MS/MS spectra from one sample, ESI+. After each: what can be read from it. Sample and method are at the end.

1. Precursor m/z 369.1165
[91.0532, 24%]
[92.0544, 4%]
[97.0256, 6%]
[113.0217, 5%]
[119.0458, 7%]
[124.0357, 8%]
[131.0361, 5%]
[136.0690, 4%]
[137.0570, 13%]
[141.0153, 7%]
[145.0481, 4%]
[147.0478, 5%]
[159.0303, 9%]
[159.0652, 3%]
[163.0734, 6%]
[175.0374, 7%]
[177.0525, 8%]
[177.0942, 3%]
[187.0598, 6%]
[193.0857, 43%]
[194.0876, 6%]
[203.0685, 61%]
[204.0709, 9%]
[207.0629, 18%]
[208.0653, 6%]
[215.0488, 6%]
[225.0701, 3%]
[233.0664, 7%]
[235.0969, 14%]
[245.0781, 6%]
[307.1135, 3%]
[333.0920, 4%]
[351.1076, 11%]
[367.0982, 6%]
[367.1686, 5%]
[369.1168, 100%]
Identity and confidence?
The ion is C17H21O9+. tR 122 s.
Assigned peaks: 369.1168 precursor; 351.1076 C17H19O8+ loss of H2O; 333.0920 C17H17O7+ loss of 2 H2O; 307.1135 C16H19O6+ loss of CH2O3; 245.0781 C14H13O4+; 207.0629 C11H11O4+; 203.0685 C12H11O3+; 193.0857 C11H13O3+; 187.0598 C8H11O5+; 177.0525 C10H9O3+; 175.0374 C10H7O3+; 163.0734 C10H11O2+; 159.0652 C7H11O4+; 145.0481 C6H9O4+; 113.0217 C5H5O3+; 91.0532 C7H7+

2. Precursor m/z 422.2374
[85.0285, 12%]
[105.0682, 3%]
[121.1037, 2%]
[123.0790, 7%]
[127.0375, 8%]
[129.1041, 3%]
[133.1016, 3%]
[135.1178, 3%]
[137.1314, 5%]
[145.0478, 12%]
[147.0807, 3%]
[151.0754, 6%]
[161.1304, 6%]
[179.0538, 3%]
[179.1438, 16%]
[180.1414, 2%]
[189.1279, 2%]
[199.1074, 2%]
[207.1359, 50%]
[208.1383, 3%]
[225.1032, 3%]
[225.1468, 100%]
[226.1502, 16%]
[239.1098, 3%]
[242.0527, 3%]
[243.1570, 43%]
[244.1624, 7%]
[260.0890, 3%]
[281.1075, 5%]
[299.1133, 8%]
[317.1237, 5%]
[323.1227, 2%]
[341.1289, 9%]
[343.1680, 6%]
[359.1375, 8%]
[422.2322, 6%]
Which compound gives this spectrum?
C19H36NO9+; most likely C19H32O9 as [M+NH4]+. No structure assigned. tR 135 s.
Assigned peaks: 422.2322 precursor; 243.1570 C13H23O4+; 225.1468 C13H21O3+; 207.1359 C13H19O2+; 161.1304 C12H17+; 151.0754 C9H11O2+; 145.0478 C6H9O4+; 137.1314 C10H17+; 127.0375 C6H7O3+; 123.0790 C8H11O+; 85.0285 C4H5O2+

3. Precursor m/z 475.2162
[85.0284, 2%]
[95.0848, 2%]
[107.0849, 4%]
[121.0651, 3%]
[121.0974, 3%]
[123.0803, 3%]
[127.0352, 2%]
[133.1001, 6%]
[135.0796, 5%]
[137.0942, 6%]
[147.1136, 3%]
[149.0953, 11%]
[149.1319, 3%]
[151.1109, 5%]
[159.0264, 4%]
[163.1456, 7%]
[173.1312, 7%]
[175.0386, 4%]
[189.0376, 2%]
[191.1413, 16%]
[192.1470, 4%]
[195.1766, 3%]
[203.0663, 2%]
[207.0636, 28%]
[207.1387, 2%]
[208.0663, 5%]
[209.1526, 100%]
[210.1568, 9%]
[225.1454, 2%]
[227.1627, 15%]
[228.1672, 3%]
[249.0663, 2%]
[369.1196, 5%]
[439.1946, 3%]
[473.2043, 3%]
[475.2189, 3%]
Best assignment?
C22H35O11+; most likely C22H34O11 as [M+H]+. No structure assigned. tR 150 s.
Assigned peaks: 475.2189 precursor; 227.1627 C13H23O3+; 209.1526 C13H21O2+; 207.0636 C11H11O4+; 191.1413 C13H19O+; 173.1312 C13H17+; 151.1109 C10H15O+; 149.0953 C10H13O+; 137.0942 C9H13O+; 135.0796 C9H11O+; 133.1001 C10H13+

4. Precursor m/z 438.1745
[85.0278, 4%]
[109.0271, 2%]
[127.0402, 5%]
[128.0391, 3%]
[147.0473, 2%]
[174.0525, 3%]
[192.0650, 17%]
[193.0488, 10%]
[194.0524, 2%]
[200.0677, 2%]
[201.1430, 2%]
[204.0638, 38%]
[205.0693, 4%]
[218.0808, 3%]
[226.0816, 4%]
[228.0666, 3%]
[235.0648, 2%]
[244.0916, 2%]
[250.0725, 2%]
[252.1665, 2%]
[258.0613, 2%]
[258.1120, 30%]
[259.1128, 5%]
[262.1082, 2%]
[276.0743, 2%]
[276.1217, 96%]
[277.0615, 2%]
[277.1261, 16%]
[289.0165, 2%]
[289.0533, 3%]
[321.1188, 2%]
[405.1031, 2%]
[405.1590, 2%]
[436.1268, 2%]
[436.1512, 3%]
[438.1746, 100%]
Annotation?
C21H28NO9+; most likely C21H27NO9 as [M+H]+. No structure assigned. Class: Quinolines and derivatives. tR 121 s.
Assigned peaks: 438.1746 precursor; 276.1217 C15H18NO4+; 258.1120 C15H16NO3+; 204.0638 C11H10NO3+; 193.0488 C10H9O4+; 192.0650 C10H10NO3+

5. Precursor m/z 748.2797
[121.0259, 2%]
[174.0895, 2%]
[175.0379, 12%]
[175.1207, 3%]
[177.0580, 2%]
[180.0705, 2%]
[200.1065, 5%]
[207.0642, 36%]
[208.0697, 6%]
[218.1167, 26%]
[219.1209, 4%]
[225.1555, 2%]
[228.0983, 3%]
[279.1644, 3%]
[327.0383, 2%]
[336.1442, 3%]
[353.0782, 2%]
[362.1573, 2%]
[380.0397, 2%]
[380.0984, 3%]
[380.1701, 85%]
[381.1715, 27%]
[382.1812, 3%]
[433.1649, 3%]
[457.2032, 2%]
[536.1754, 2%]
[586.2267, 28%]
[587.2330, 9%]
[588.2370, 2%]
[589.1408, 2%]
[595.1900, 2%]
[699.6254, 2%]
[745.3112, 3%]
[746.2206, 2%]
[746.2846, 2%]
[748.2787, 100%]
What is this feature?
Unassigned. tR 125 s.

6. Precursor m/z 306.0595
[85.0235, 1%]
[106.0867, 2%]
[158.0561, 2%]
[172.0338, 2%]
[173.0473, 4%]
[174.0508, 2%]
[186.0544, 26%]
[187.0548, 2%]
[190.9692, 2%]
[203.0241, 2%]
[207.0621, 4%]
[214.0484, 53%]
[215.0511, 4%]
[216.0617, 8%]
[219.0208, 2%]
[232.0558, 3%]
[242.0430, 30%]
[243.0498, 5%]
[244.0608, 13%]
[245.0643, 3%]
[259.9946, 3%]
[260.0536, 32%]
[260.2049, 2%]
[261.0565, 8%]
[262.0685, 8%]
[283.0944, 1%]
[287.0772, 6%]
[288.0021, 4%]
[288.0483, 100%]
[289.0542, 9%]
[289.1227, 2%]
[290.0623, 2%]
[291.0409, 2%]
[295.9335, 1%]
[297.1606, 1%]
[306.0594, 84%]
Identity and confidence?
C14H12NO7+; most likely C14H11NO7 as [M+H]+. No structure assigned. tR 117 s.
Assigned peaks: 306.0594 precursor; 288.0483 C14H10NO6+ loss of H2O; 262.0685 C13H12NO5+ loss of CO2; 260.0536 C13H10NO5+ loss of CH2O2; 242.0430 C13H8NO4+ loss of CH2O2 + H2O; 214.0484 C12H8NO3+ loss of C2H4O4; 186.0544 C11H8NO2+
Structure candidates for C14H11NO7 [M+H]+, most likely first: 0.08 2-[(8-methoxy-2-oxochromen-3-yl)amino]but-2-enedioic acid, COc1cccc2cc(NC(=CC(=O)O)C(=O)O)c(=O)oc12; 0.03 2-[(6-methoxy-2-oxochromen-3-yl)amino]but-2-enedioic acid, COc1ccc2oc(=O)c(NC(=CC(=O)O)C(=O)O)cc2c1; 0.89 none of these

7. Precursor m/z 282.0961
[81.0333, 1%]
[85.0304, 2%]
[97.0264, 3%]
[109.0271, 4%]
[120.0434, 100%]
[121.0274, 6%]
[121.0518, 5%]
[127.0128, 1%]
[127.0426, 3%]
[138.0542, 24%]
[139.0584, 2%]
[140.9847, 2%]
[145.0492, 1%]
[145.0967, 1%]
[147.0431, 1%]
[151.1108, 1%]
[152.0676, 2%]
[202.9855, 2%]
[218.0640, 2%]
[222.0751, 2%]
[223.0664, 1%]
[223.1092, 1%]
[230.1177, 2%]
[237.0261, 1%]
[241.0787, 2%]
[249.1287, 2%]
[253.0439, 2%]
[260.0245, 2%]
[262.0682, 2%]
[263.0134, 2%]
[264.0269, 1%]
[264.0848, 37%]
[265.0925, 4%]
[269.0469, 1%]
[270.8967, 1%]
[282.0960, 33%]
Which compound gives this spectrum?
The ion is C13H16NO6+. tR 118 s.
Assigned peaks: 282.0960 precursor; 264.0848 C13H14NO5+ loss of H2O; 138.0542 C7H8NO2+; 121.0274 C7H5O2+; 120.0434 C7H6NO+

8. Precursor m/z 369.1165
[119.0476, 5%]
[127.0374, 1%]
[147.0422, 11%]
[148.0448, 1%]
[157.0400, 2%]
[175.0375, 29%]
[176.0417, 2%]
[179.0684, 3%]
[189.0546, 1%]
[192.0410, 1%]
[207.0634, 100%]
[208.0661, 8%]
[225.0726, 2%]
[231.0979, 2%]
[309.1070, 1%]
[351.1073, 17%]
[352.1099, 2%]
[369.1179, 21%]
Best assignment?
The ion is C17H21O9+. Class: Cinnamic acids and derivatives. tR 168 s.
Assigned peaks: 369.1179 precursor; 351.1073 C17H19O8+ loss of H2O; 207.0634 C11H11O4+; 175.0375 C10H7O3+; 147.0422 C9H7O2+; 119.0476 C8H7O+

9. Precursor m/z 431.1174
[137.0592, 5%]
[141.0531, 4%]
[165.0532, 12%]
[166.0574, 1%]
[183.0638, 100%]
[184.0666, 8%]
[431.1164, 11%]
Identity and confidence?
C18H23O12+; most likely C18H22O12 as [M+H]+. No structure assigned. Class: Organooxygen compounds. tR 172 s.
Assigned peaks: 431.1164 precursor; 183.0638 C9H11O4+; 165.0532 C9H9O3+; 137.0592 C8H9O2+

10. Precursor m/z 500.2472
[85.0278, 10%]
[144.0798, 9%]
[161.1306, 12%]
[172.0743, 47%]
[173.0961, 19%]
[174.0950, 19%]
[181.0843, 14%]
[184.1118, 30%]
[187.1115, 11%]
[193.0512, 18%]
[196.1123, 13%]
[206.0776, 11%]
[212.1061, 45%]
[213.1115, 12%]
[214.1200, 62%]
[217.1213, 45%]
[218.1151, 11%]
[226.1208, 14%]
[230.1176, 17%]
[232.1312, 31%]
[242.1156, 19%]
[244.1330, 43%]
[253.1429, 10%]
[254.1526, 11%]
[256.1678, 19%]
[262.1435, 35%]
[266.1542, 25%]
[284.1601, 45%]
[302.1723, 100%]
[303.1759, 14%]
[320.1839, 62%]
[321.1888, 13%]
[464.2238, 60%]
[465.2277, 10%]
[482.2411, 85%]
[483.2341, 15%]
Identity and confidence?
C24H38NO10+; most likely C24H37NO10 as [M+H]+. No structure assigned. tR 112 s.
Assigned peaks: 464.2238 C24H34NO8+ loss of 2 H2O; 320.1839 C18H26NO4+; 302.1723 C18H24NO3+; 284.1601 C15H24O5+•; 266.1542 C18H20NO+; 262.1435 C15H20NO3+; 256.1678 C17H22NO+; 254.1526 C17H20NO+; 253.1429 C14H21O4+; 244.1330 C15H18NO2+; 242.1156 C15H16NO2+; 232.1312 C14H18NO2+; 230.1176 C14H16NO2+; 226.1208 C15H16NO+; 218.1151 C13H16NO2+; 217.1213 C14H17O2+; 214.1200 C14H16NO+; 212.1061 C14H14NO+; 196.1123 C14H14N+; 193.0512 C13H7NO+•; 187.1115 C13H15O+; 184.1118 C13H14N+; 181.0843 C10H13O3+; 173.0961 C12H13O+; 172.0743 C11H10NO+; 161.1306 C12H17+; 144.0798 C10H10N+; 85.0278 C4H5O2+

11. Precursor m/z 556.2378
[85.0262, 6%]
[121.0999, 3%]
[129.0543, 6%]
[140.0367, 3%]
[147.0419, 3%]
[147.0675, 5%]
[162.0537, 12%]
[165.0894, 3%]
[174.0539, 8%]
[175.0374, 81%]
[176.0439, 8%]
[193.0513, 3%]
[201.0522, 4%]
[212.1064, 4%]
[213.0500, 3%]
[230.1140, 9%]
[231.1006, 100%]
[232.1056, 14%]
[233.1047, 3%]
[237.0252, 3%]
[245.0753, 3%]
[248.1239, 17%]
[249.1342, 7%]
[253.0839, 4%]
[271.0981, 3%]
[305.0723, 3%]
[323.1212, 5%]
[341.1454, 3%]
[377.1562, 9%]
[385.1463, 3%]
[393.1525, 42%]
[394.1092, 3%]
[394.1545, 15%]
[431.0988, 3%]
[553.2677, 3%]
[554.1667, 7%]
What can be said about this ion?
C26H38NO12+; most likely C26H34O12 as [M+NH4]+. No structure assigned. Class: Coumarins and derivatives. tR 171 s.
Assigned peaks: 393.1525 C20H25O8+; 377.1562 C20H25O7+; 253.0839 C16H13O3+; 231.1006 C14H15O3+; 212.1064 C14H14NO+; 175.0374 C10H7O3+; 174.0539 C10H8NO2+; 162.0537 C9H8NO2+; 129.0543 C6H9O3+
Structure candidates for C26H34O12 [M+NH4]+, most likely first: 0.15 CC(C)=CCc1c(OC2OC(COC3OC(C)C(O)C(O)C3O)C(O)C(O)C2O)ccc2ccc(=O)oc12 (in silico); 0.05 CC(C)=CCc1cc2ccc(=O)oc2cc1OC1OC(COC2OC(C)C(O)C(O)C2O)C(O)C(O)C1O (in silico); 0.80 none of these

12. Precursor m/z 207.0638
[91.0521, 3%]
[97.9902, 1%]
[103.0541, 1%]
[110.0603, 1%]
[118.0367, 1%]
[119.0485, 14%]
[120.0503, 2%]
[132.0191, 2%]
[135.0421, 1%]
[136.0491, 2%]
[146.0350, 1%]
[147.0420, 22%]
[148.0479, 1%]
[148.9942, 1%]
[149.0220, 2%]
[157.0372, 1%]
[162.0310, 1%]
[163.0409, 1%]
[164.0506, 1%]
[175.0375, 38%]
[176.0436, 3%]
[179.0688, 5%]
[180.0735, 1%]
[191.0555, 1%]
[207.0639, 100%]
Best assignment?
The ion is C11H11O4+. Class: Cinnamic acids and derivatives. tR 168 s.
Assigned peaks: 207.0639 precursor; 179.0688 C10H11O3+ loss of CO; 175.0375 C10H7O3+ loss of CH4O; 149.0220 C8H5O3+ loss of C3H6O; 147.0420 C9H7O2+ loss of C2H4O2; 119.0485 C8H7O+ loss of C3H4O3

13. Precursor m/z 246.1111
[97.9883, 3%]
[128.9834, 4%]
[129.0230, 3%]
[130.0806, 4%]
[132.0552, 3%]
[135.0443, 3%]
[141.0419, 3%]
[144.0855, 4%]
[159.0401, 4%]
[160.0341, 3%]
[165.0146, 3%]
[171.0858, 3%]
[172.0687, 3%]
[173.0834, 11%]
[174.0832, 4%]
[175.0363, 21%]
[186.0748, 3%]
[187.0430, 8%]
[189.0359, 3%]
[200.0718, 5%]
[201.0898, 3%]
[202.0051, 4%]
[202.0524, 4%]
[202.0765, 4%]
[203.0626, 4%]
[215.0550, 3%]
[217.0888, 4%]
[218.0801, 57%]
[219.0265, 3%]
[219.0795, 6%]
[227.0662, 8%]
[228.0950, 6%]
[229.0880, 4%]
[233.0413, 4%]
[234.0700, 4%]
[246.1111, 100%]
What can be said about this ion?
The ion is C14H16NO3+. tR 157 s.
Assigned peaks: 246.1111 precursor; 218.0801 C12H12NO3+ loss of C2H4; 201.0898 C13H13O2+ loss of CH3NO; 173.0834 C11H11NO+•; 135.0443 C8H7O2+

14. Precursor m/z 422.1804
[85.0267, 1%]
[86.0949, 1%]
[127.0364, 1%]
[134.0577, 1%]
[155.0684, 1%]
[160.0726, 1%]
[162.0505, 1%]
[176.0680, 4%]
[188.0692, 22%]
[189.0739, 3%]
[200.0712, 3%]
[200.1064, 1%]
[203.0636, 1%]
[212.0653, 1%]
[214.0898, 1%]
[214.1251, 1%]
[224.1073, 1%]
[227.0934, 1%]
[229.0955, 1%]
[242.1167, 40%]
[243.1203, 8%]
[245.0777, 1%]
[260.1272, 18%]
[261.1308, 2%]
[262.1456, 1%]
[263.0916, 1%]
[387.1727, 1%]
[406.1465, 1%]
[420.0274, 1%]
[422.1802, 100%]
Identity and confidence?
C21H28NO8+; most likely C21H27NO8 as [M+H]+. No structure assigned. Class: Quinolines and derivatives. tR 147 s.
Assigned peaks: 422.1802 precursor; 260.1272 C15H18NO3+; 242.1167 C15H16NO2+; 188.0692 C11H10NO2+

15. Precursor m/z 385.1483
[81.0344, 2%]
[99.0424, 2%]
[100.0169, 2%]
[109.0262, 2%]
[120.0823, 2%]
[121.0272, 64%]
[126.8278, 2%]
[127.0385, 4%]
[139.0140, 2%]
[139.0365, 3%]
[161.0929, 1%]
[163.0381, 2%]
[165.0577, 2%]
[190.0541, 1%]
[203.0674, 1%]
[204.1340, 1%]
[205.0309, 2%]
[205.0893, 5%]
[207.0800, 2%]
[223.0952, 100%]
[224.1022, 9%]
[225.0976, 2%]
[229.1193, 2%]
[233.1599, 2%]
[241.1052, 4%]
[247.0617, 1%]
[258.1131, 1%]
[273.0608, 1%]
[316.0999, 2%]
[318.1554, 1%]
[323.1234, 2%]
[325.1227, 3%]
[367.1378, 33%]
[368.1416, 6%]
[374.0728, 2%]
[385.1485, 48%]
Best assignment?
The ion is C18H25O9+. tR 151 s.
Assigned peaks: 385.1485 precursor; 367.1378 C18H23O8+ loss of H2O; 223.0952 C12H15O4+; 121.0272 C7H5O2+

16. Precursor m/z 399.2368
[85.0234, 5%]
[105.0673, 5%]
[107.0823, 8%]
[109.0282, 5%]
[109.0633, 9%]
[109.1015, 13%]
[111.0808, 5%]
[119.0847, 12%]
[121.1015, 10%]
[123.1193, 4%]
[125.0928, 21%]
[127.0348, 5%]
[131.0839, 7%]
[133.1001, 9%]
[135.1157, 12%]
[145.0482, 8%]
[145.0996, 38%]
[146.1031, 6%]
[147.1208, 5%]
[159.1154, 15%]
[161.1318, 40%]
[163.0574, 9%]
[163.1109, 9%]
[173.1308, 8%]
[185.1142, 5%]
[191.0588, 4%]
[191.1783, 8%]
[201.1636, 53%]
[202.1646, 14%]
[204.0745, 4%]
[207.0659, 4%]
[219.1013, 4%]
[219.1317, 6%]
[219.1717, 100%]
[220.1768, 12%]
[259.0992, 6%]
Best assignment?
C21H35O7+; most likely C21H34O7 as [M+H]+. No structure assigned. tR 148 s.
Assigned peaks: 219.1717 C15H23O+; 219.1013 C13H15O3+; 201.1636 C15H21+; 191.1783 C14H23+; 173.1308 C13H17+; 163.1109 C11H15O+; 161.1318 C12H17+; 159.1154 C12H15+; 145.0996 C11H13+; 145.0482 C6H9O4+; 135.1157 C10H15+; 133.1001 C10H13+; 131.0839 C10H11+; 121.1015 C9H13+; 119.0847 C9H11+; 111.0808 C7H11O+; 109.1015 C8H13+; 109.0633 C7H9O+; 109.0282 C6H5O2+

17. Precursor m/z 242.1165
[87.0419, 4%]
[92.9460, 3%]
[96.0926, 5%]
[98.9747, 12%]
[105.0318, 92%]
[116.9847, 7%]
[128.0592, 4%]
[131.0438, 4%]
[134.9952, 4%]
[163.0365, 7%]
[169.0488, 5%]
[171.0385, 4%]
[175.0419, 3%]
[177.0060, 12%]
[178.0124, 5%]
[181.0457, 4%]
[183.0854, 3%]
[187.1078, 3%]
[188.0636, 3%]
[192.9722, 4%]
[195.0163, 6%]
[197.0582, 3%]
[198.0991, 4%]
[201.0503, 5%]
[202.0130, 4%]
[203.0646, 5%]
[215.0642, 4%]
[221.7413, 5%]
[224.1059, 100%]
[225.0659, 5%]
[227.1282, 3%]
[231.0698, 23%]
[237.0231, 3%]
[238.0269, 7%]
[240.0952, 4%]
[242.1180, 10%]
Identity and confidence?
C15H16NO2+; most likely C15H15NO2 as [M+H]+. No structure assigned. Class: Benzene and substituted derivatives. tR 162 s.
Assigned peaks: 242.1180 precursor; 224.1059 C15H14NO+ loss of H2O; 105.0318 C7H5O+
Structure candidates for C15H15NO2 [M+H]+, most likely first: 0.25 Mefenamic acid, Cc1cccc(Nc2ccccc2C(=O)O)c1C; 0.06 N-(2-hydroxy-3,6-dimethylphenyl)benzamide, Cc1ccc(C)c(NC(=O)c2ccccc2)c1O; 0.05 1-[(2R)-2-benzoyl-1,2-dihydropyridin-6-yl]propan-2-one, CC(=O)CC1=CC=CC(C(=O)c2ccccc2)N1; 0.64 none of these

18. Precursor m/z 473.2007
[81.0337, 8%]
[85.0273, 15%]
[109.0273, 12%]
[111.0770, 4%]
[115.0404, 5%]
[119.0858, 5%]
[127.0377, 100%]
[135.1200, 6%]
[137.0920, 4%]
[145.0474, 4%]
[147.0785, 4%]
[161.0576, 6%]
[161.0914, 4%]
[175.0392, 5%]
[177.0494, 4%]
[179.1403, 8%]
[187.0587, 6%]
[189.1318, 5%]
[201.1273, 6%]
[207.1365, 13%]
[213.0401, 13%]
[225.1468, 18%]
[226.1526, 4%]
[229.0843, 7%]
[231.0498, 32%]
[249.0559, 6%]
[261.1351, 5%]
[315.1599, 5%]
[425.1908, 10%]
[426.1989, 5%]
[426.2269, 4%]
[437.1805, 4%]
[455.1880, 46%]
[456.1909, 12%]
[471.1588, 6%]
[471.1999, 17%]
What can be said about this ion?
The ion is C22H33O11+. tR 159 s.
Assigned peaks: 455.1880 C22H31O10+ loss of H2O; 437.1805 C22H29O9+ loss of 2 H2O; 231.0498 C9H11O7+; 229.0843 C14H13O3+; 225.1468 C13H21O3+; 207.1365 C13H19O2+; 201.1273 C14H17O+; 187.0587 C8H11O5+; 161.0576 C10H9O2+; 145.0474 C6H9O4+; 127.0377 C6H7O3+; 119.0858 C9H11+; 109.0273 C6H5O2+; 85.0273 C4H5O2+; 81.0337 C5H5O+

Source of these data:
Organism or sample type: Citrus sinensis
Instrument: maXis 4G
Study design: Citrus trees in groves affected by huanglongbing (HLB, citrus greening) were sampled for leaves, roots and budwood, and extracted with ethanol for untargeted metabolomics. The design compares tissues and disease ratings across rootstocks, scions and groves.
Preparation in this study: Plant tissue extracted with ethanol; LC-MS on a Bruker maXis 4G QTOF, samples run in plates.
Material: Roots
Genotype: rootstock: Sour Orange
Strain: Parson Brown
Health: Sick
Hlb disease rating: 3
Title: UCR citrus Valencia Citron 2D leaf mapping
